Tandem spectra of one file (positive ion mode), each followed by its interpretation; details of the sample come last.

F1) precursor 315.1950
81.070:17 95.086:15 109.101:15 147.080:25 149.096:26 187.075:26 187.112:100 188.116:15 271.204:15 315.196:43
The ion is C20H27O3+. Likely class: Prenol lipids. (p = 1.00). Observed at 14.4 min.
Fragment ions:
  81.070 C6H9+
  95.086 C7H11+
  109.101 C8H13+
  147.080 C10H11O+ (loss of C10H16O2)
  149.096 C10H13O+ (loss of C10H14O2)
  187.075 C12H11O2+ (loss of C8H16O)
  187.112 C13H15O+ (loss of C7H12O2)
  315.196 C20H27O3+ (precursor)

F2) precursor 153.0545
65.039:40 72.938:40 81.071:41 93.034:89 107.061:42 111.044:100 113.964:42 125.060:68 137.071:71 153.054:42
The ion is C8H9O3+. (p = 1.00). Observed at 14.4 min.
Ranked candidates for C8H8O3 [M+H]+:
  Tetrahydrophthalic anhydride, O=C1OC(=O)C2CC=CCC12 (0.16)
  3-Hydroxyphenylacetic acid, O=C(O)Cc1cccc(O)c1 (0.09)
  4,10-dioxatricyclo[5.2.1.02,6]dec-8-en-3-one, O=C1OCC2C3C=CC(O3)C12 (0.08)
  none of these (0.67)
Fragment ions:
  65.039 C5H5+ (loss of C3H4O3)
  81.071 C6H9+ (loss of C2O3)
  93.034 C6H5O+ (loss of C2H4O2)
  111.044 C6H7O2+ (loss of C2H2O)
  125.060 C7H9O2+ (loss of CO)
  153.054 C8H9O3+ (precursor)

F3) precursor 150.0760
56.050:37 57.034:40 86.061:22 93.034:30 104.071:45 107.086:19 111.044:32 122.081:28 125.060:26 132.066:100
Likely formula C5H11NO4 ([M+H]+, ion C5H12NO4+). (p = 0.93). Observed at 14.4 min.
Fragment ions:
  56.050 C3H6N+ (loss of C2H6O4)
  57.034 C3H5O+ (loss of C2H7NO3)
  86.061 C4H8NO+ (loss of CH2O2 + H2O)
  104.071 C4H10NO2+ (loss of CH2O2)
  122.081 C4H12NO3+ (loss of CO)
  132.066 C5H10NO3+ (loss of H2O)

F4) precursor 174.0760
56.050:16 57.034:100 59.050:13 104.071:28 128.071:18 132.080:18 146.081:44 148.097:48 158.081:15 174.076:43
The ion is C7H12NO4+. (p = 0.98). Observed at 14.4 min.
Ranked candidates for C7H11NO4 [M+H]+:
  2-(2-oxobutanoylamino)propanoic acid, CCC(=O)C(=O)NC(C)C(=O)O (0.19)
  none of these (0.81)
Fragment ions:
  56.050 C3H6N+ (loss of C4H6O4)
  57.034 C3H5O+ (loss of C4H7NO3)
  59.050 C3H7O+ (loss of C4H5NO3)
  104.071 C4H10NO2+ (loss of C3H2O2)
  128.071 C6H10NO2+ (loss of CH2O2)
  146.081 C6H12NO3+ (loss of CO)
  174.076 C7H12NO4+ (precursor)

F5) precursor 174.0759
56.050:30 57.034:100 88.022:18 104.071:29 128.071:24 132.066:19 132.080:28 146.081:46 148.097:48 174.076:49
The ion is C7H12NO4+. (p = 0.98). Observed at 14.5 min.
Ranked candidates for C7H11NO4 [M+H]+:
  2-(2-oxobutanoylamino)propanoic acid, CCC(=O)C(=O)NC(C)C(=O)O (0.19)
  none of these (0.81)
Fragment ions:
  56.050 C3H6N+ (loss of C4H6O4)
  57.034 C3H5O+ (loss of C4H7NO3)
  104.071 C4H10NO2+ (loss of C3H2O2)
  128.071 C6H10NO2+ (loss of CH2O2)
  132.066 C5H10NO3+ (loss of C2H2O)
  146.081 C6H12NO3+ (loss of CO)
  174.076 C7H12NO4+ (precursor)

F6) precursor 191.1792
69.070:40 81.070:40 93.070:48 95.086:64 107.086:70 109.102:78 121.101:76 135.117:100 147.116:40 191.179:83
The ion is C14H23+. (p = 1.00). Observed at 14.6 min.
Fragment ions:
  69.070 C5H9+ (loss of C9H14)
  81.070 C6H9+ (loss of C8H14)
  93.070 C7H9+ (loss of C7H14)
  95.086 C7H11+ (loss of C7H12)
  107.086 C8H11+ (loss of C6H12)
  109.102 C8H13+ (loss of C6H10)
  191.179 C14H23+ (precursor)

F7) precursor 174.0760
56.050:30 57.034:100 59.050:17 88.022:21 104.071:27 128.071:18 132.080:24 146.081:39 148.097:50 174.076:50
The ion is C7H12NO4+. (p = 0.98). Observed at 14.6 min.
Ranked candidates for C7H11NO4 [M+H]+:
  2-(2-oxobutanoylamino)propanoic acid, CCC(=O)C(=O)NC(C)C(=O)O (0.19)
  none of these (0.81)
Fragment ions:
  56.050 C3H6N+ (loss of C4H6O4)
  57.034 C3H5O+ (loss of C4H7NO3)
  59.050 C3H7O+ (loss of C4H5NO3)
  104.071 C4H10NO2+ (loss of C3H2O2)
  128.071 C6H10NO2+ (loss of CH2O2)
  146.081 C6H12NO3+ (loss of CO)
  174.076 C7H12NO4+ (precursor)

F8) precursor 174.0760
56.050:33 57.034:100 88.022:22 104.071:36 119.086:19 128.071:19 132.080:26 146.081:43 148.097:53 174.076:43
The ion is C7H12NO4+. (p = 0.98). Observed at 14.7 min.
Ranked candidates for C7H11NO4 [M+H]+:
  2-(2-oxobutanoylamino)propanoic acid, CCC(=O)C(=O)NC(C)C(=O)O (0.19)
  none of these (0.81)
Fragment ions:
  56.050 C3H6N+ (loss of C4H6O4)
  57.034 C3H5O+ (loss of C4H7NO3)
  104.071 C4H10NO2+ (loss of C3H2O2)
  128.071 C6H10NO2+ (loss of CH2O2)
  146.081 C6H12NO3+ (loss of CO)
  174.076 C7H12NO4+ (precursor)

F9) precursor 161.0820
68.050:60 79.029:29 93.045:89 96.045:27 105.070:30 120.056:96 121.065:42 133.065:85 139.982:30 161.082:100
The ion is C8H9N4+. (p = 0.96). Observed at 14.7 min.
Fragment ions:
  68.050 C4H6N+ (loss of C4H3N3)
  79.029 C4H3N2+ (loss of C4H6N2)
  93.045 C5H5N2+ (loss of C3H4N2)
  120.056 C6H6N3+ (loss of C2H3N)
  161.082 C8H9N4+ (precursor)

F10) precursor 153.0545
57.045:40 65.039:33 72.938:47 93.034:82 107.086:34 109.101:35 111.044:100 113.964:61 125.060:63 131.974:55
The ion is C8H9O3+. (p = 1.00). Observed at 14.8 min.
Fragment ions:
  65.039 C5H5+ (loss of C3H4O3)
  93.034 C6H5O+ (loss of C2H4O2)
  111.044 C6H7O2+ (loss of C2H2O)
  125.060 C7H9O2+ (loss of CO)

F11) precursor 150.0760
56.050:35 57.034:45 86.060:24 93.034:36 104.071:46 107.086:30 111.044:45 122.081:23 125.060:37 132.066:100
Likely formula C5H11NO4 ([M+H]+, ion C5H12NO4+). (p = 0.93). Observed at 14.8 min.
Fragment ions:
  56.050 C3H6N+ (loss of C2H6O4)
  57.034 C3H5O+ (loss of C2H7NO3)
  86.060 C4H8NO+ (loss of CH2O2 + H2O)
  104.071 C4H10NO2+ (loss of CH2O2)
  122.081 C4H12NO3+ (loss of CO)
  132.066 C5H10NO3+ (loss of H2O)

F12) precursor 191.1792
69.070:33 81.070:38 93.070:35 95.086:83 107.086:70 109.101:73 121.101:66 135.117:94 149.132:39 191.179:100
The ion is C14H23+. (p = 1.00). Observed at 14.8 min.
Fragment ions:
  69.070 C5H9+ (loss of C9H14)
  81.070 C6H9+ (loss of C8H14)
  93.070 C7H9+ (loss of C7H14)
  95.086 C7H11+ (loss of C7H12)
  107.086 C8H11+ (loss of C6H12)
  109.101 C8H13+ (loss of C6H10)
  149.132 C11H17+ (loss of C3H6)
  191.179 C14H23+ (precursor)

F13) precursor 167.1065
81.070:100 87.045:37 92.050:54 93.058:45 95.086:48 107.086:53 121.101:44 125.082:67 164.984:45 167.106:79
Likely formula C10H14O2 ([M+H]+, ion C10H15O2+). (p = 0.97). Observed at 14.8 min.
Ranked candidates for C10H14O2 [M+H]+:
  Perillic acid, C=C(C)C1CC=C(C(=O)O)CC1 (0.06)
  Nepetalactone, CC1=COC(=O)C2C(C)CCC12 (0.04)
  none of these (0.90)
Fragment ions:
  81.070 C6H9+ (loss of C4H6O2)
  87.045 C4H7O2+ (loss of C6H8)
  95.086 C7H11+ (loss of C3H4O2)
  107.086 C8H11+ (loss of C2H4O2)
  167.106 C10H15O2+ (precursor)

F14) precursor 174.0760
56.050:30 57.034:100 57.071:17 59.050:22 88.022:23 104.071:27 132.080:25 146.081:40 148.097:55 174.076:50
The ion is C7H12NO4+. (p = 0.98). Observed at 14.8 min.
Ranked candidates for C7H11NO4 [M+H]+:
  2-(2-oxobutanoylamino)propanoic acid, CCC(=O)C(=O)NC(C)C(=O)O (0.19)
  none of these (0.81)
Fragment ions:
  56.050 C3H6N+ (loss of C4H6O4)
  57.034 C3H5O+ (loss of C4H7NO3)
  57.071 C4H9+ (loss of C3H3NO4)
  59.050 C3H7O+ (loss of C4H5NO3)
  104.071 C4H10NO2+ (loss of C3H2O2)
  146.081 C6H12NO3+ (loss of CO)
  174.076 C7H12NO4+ (precursor)

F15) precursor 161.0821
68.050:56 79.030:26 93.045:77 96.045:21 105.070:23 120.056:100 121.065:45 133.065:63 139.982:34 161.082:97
The ion is C8H9N4+. (p = 0.96). Observed at 14.8 min.
Fragment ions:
  68.050 C4H6N+ (loss of C4H3N3)
  79.030 C4H3N2+ (loss of C4H6N2)
  93.045 C5H5N2+ (loss of C3H4N2)
  120.056 C6H6N3+ (loss of C2H3N)
  161.082 C8H9N4+ (precursor)

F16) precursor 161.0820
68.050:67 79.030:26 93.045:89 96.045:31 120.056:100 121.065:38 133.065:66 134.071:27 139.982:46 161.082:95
The ion is C8H9N4+. (p = 0.96). Observed at 14.9 min.
Fragment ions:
  68.050 C4H6N+ (loss of C4H3N3)
  79.030 C4H3N2+ (loss of C4H6N2)
  93.045 C5H5N2+ (loss of C3H4N2)
  120.056 C6H6N3+ (loss of C2H3N)
  121.065 C6H7N3+•
  161.082 C8H9N4+ (precursor)

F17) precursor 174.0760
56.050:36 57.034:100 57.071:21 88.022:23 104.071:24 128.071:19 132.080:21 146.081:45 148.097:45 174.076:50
The ion is C7H12NO4+. (p = 0.98). Observed at 14.9 min.
Ranked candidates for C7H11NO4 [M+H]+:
  2-(2-oxobutanoylamino)propanoic acid, CCC(=O)C(=O)NC(C)C(=O)O (0.19)
  none of these (0.81)
Fragment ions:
  56.050 C3H6N+ (loss of C4H6O4)
  57.034 C3H5O+ (loss of C4H7NO3)
  57.071 C4H9+ (loss of C3H3NO4)
  104.071 C4H10NO2+ (loss of C3H2O2)
  128.071 C6H10NO2+ (loss of CH2O2)
  146.081 C6H12NO3+ (loss of CO)
  174.076 C7H12NO4+ (precursor)

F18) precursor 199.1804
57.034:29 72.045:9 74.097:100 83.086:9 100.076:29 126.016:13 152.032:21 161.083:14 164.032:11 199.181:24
Likely formula C11H22N2O ([M+H]+, ion C11H23N2O+). Likely class: Organic carbonic acids and derivatives. (p = 0.96). Observed at 15.0 min.
Ranked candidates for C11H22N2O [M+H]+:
  3-cyclohexyl-1,1-diethylurea, CCN(CC)C(=O)NC1CCCCC1 (0.29)
  none of these (0.71)
Fragment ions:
  57.034 C3H5O+ (loss of C8H18N2)
  72.045 C3H6NO+ (loss of C8H17N)
  74.097 C4H12N+ (loss of C7H11NO)
  83.086 C6H11+ (loss of C5H12N2O)
  100.076 C5H10NO+ (loss of C6H13N)
  199.181 C11H23N2O+ (precursor)

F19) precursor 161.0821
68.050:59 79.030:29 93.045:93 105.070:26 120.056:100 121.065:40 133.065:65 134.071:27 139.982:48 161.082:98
The ion is C8H9N4+. (p = 0.96). Observed at 15.0 min.
Fragment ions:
  68.050 C4H6N+ (loss of C4H3N3)
  79.030 C4H3N2+ (loss of C4H6N2)
  93.045 C5H5N2+ (loss of C3H4N2)
  120.056 C6H6N3+ (loss of C2H3N)
  161.082 C8H9N4+ (precursor)

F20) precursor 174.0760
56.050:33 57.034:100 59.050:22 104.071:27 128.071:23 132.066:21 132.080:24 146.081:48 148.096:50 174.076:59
The ion is C7H12NO4+. (p = 0.98). Observed at 15.0 min.
Ranked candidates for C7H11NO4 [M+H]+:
  2-(2-oxobutanoylamino)propanoic acid, CCC(=O)C(=O)NC(C)C(=O)O (0.19)
  none of these (0.81)
Fragment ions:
  56.050 C3H6N+ (loss of C4H6O4)
  57.034 C3H5O+ (loss of C4H7NO3)
  59.050 C3H7O+ (loss of C4H5NO3)
  104.071 C4H10NO2+ (loss of C3H2O2)
  128.071 C6H10NO2+ (loss of CH2O2)
  132.066 C5H10NO3+ (loss of C2H2O)
  146.081 C6H12NO3+ (loss of CO)
  174.076 C7H12NO4+ (precursor)

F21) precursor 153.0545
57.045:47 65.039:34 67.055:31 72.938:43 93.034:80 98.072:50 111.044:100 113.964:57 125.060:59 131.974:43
The ion is C8H9O3+. (p = 1.00). Observed at 15.0 min.
Fragment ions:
  65.039 C5H5+ (loss of C3H4O3)
  67.055 C5H7+ (loss of C3H2O3)
  93.034 C6H5O+ (loss of C2H4O2)
  111.044 C6H7O2+ (loss of C2H2O)
  125.060 C7H9O2+ (loss of CO)

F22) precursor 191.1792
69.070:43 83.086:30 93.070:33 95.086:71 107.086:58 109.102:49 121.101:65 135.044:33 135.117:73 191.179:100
The ion is C14H23+. (p = 0.99). Observed at 15.1 min.
Fragment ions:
  69.070 C5H9+ (loss of C9H14)
  83.086 C6H11+ (loss of C8H12)
  93.070 C7H9+ (loss of C7H14)
  95.086 C7H11+ (loss of C7H12)
  107.086 C8H11+ (loss of C6H12)
  109.102 C8H13+ (loss of C6H10)
  191.179 C14H23+ (precursor)

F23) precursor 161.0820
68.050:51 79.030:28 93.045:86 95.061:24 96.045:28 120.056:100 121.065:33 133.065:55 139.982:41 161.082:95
The ion is C8H9N4+. (p = 0.96). Observed at 15.1 min.
Fragment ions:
  68.050 C4H6N+ (loss of C4H3N3)
  79.030 C4H3N2+ (loss of C4H6N2)
  93.045 C5H5N2+ (loss of C3H4N2)
  95.061 C5H7N2+ (loss of C3H2N2)
  120.056 C6H6N3+ (loss of C2H3N)
  161.082 C8H9N4+ (precursor)

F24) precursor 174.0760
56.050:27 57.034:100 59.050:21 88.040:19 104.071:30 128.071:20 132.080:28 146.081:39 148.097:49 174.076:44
The ion is C7H12NO4+. (p = 0.98). Observed at 15.1 min.
Ranked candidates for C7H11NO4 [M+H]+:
  2-(2-oxobutanoylamino)propanoic acid, CCC(=O)C(=O)NC(C)C(=O)O (0.19)
  none of these (0.81)
Fragment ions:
  56.050 C3H6N+ (loss of C4H6O4)
  57.034 C3H5O+ (loss of C4H7NO3)
  59.050 C3H7O+ (loss of C4H5NO3)
  88.040 C3H6NO2+ (loss of C4H6O2)
  104.071 C4H10NO2+ (loss of C3H2O2)
  128.071 C6H10NO2+ (loss of CH2O2)
  146.081 C6H12NO3+ (loss of CO)
  174.076 C7H12NO4+ (precursor)

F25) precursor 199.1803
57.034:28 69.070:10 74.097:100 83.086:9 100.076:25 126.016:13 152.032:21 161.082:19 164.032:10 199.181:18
Likely formula C11H22N2O ([M+H]+, ion C11H23N2O+). Likely class: Organic carbonic acids and derivatives. (p = 0.96). Observed at 15.1 min.
Ranked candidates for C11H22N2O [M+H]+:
  3-cyclohexyl-1,1-diethylurea, CCN(CC)C(=O)NC1CCCCC1 (0.29)
  none of these (0.71)
Fragment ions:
  57.034 C3H5O+ (loss of C8H18N2)
  69.070 C5H9+ (loss of C6H14N2O)
  74.097 C4H12N+ (loss of C7H11NO)
  83.086 C6H11+ (loss of C5H12N2O)
  100.076 C5H10NO+ (loss of C6H13N)
  199.181 C11H23N2O+ (precursor)

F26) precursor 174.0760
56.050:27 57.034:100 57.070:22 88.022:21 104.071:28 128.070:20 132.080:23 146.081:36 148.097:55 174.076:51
The ion is C7H12NO4+. (p = 0.98). Observed at 15.2 min.
Ranked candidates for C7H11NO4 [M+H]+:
  2-(2-oxobutanoylamino)propanoic acid, CCC(=O)C(=O)NC(C)C(=O)O (0.19)
  none of these (0.81)
Fragment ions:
  56.050 C3H6N+ (loss of C4H6O4)
  57.034 C3H5O+ (loss of C4H7NO3)
  57.070 C4H9+ (loss of C3H3NO4)
  104.071 C4H10NO2+ (loss of C3H2O2)
  128.070 C6H10NO2+ (loss of CH2O2)
  146.081 C6H12NO3+ (loss of CO)
  174.076 C7H12NO4+ (precursor)

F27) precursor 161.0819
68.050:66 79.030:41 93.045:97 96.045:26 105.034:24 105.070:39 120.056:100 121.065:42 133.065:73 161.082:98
The ion is C8H9N4+. (p = 0.96). Observed at 15.3 min.
Fragment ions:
  68.050 C4H6N+ (loss of C4H3N3)
  79.030 C4H3N2+ (loss of C4H6N2)
  93.045 C5H5N2+ (loss of C3H4N2)
  120.056 C6H6N3+ (loss of C2H3N)
  161.082 C8H9N4+ (precursor)

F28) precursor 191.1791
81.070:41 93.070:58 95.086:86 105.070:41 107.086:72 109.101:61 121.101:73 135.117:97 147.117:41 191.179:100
The ion is C14H23+. (p = 1.00). Observed at 15.3 min.
Fragment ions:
  81.070 C6H9+ (loss of C8H14)
  93.070 C7H9+ (loss of C7H14)
  95.086 C7H11+ (loss of C7H12)
  105.070 C8H9+ (loss of C6H14)
  107.086 C8H11+ (loss of C6H12)
  109.101 C8H13+ (loss of C6H10)
  191.179 C14H23+ (precursor)

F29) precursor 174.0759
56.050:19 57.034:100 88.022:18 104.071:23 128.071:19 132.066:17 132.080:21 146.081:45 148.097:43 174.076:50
The ion is C7H12NO4+. (p = 0.98). Observed at 15.3 min.
Ranked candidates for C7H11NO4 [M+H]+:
  2-(2-oxobutanoylamino)propanoic acid, CCC(=O)C(=O)NC(C)C(=O)O (0.19)
  none of these (0.81)
Fragment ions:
  56.050 C3H6N+ (loss of C4H6O4)
  57.034 C3H5O+ (loss of C4H7NO3)
  104.071 C4H10NO2+ (loss of C3H2O2)
  128.071 C6H10NO2+ (loss of CH2O2)
  132.066 C5H10NO3+ (loss of C2H2O)
  146.081 C6H12NO3+ (loss of CO)
  174.076 C7H12NO4+ (precursor)

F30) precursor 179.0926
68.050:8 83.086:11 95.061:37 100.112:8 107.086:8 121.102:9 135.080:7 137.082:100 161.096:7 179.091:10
Tentative composition C8H11N4O+. (p = 0.83). Observed at 15.3 min.
Fragment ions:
  68.050 C4H6N+ (loss of C4H5N3O)
  83.086 C6H11+ (loss of C2N4O)
  95.061 C5H7N2+ (loss of C3H4N2O)
  137.082 C6H9N4+ (loss of C2H2O)
  179.091 C8H11N4O+ (precursor)

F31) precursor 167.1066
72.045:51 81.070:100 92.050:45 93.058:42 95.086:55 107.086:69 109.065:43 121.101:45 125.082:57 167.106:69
Likely formula C10H14O2 ([M+H]+, ion C10H15O2+). (p = 0.91). Observed at 15.4 min.
Fragment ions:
  81.070 C6H9+ (loss of C4H6O2)
  95.086 C7H11+ (loss of C3H4O2)
  107.086 C8H11+ (loss of C2H4O2)
  109.065 C7H9O+ (loss of C3H6O)
  167.106 C10H15O2+ (precursor)

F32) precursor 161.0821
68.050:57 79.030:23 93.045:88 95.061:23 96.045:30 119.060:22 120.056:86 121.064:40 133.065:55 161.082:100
The ion is C8H9N4+. (p = 1.00). Observed at 15.4 min.
Fragment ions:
  68.050 C4H6N+ (loss of C4H3N3)
  79.030 C4H3N2+ (loss of C4H6N2)
  93.045 C5H5N2+ (loss of C3H4N2)
  95.061 C5H7N2+ (loss of C3H2N2)
  119.060 C7H7N2+ (loss of CH2N2)
  120.056 C6H6N3+ (loss of C2H3N)
  121.064 C6H7N3+•
  161.082 C8H9N4+ (precursor)

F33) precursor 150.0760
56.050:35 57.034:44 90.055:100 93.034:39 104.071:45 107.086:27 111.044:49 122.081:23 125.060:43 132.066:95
The ion is C5H12NO4+. (p = 0.99). Observed at 15.4 min.
Fragment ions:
  56.050 C3H6N+ (loss of C2H6O4)
  57.034 C3H5O+ (loss of C2H7NO3)
  90.055 C3H8NO2+ (loss of C2H4O2)
  104.071 C4H10NO2+ (loss of CH2O2)
  122.081 C4H12NO3+ (loss of CO)
  132.066 C5H10NO3+ (loss of H2O)

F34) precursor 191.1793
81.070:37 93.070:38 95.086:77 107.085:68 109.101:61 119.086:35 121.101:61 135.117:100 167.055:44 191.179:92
The ion is C14H23+. (p = 1.00). Observed at 15.4 min.
Fragment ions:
  81.070 C6H9+ (loss of C8H14)
  93.070 C7H9+ (loss of C7H14)
  95.086 C7H11+ (loss of C7H12)
  107.085 C8H11+ (loss of C6H12)
  109.101 C8H13+ (loss of C6H10)
  119.086 C9H11+ (loss of C5H12)
  191.179 C14H23+ (precursor)

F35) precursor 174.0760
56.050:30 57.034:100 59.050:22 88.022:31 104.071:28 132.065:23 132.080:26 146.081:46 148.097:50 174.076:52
The ion is C7H12NO4+. (p = 0.98). Observed at 15.4 min.
Fragment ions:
  56.050 C3H6N+ (loss of C4H6O4)
  57.034 C3H5O+ (loss of C4H7NO3)
  59.050 C3H7O+ (loss of C4H5NO3)
  104.071 C4H10NO2+ (loss of C3H2O2)
  132.065 C5H10NO3+ (loss of C2H2O)
  146.081 C6H12NO3+ (loss of CO)
  174.076 C7H12NO4+ (precursor)

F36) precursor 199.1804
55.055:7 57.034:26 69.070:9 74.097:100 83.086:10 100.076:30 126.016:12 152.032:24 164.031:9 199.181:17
Likely formula C11H22N2O ([M+H]+, ion C11H23N2O+). (p = 0.97). Observed at 15.4 min.
Ranked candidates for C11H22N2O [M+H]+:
  3-cyclohexyl-1,1-diethylurea, CCN(CC)C(=O)NC1CCCCC1 (0.30)
  none of these (0.70)
Fragment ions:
  55.055 C4H7+ (loss of C7H16N2O)
  57.034 C3H5O+ (loss of C8H18N2)
  69.070 C5H9+ (loss of C6H14N2O)
  74.097 C4H12N+ (loss of C7H11NO)
  83.086 C6H11+ (loss of C5H12N2O)
  100.076 C5H10NO+ (loss of C6H13N)
  199.181 C11H23N2O+ (precursor)

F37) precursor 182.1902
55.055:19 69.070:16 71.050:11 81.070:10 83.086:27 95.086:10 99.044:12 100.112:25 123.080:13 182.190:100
The ion is C12H24N+. (p = 0.99). Observed at 15.4 min.
Fragment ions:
  55.055 C4H7+ (loss of C8H17N)
  69.070 C5H9+ (loss of C7H15N)
  81.070 C6H9+ (loss of C6H15N)
  83.086 C6H11+ (loss of C6H13N)
  95.086 C7H11+ (loss of C5H13N)
  100.112 C6H14N+ (loss of C6H10)
  182.190 C12H24N+ (precursor)

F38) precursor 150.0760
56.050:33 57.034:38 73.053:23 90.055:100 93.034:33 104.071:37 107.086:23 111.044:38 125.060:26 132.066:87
The ion is C5H12NO4+. (p = 0.99). Observed at 15.5 min.
Fragment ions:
  56.050 C3H6N+ (loss of C2H6O4)
  57.034 C3H5O+ (loss of C2H7NO3)
  90.055 C3H8NO2+ (loss of C2H4O2)
  104.071 C4H10NO2+ (loss of CH2O2)
  132.066 C5H10NO3+ (loss of H2O)

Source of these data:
Source given for the study: environmental samples
Mass spectrometer: Q Exactive HF
Preparation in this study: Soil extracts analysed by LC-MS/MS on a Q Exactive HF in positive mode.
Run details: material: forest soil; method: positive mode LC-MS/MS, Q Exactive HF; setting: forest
Data set: Tuebingen Forest Soil Meta-Metabolome
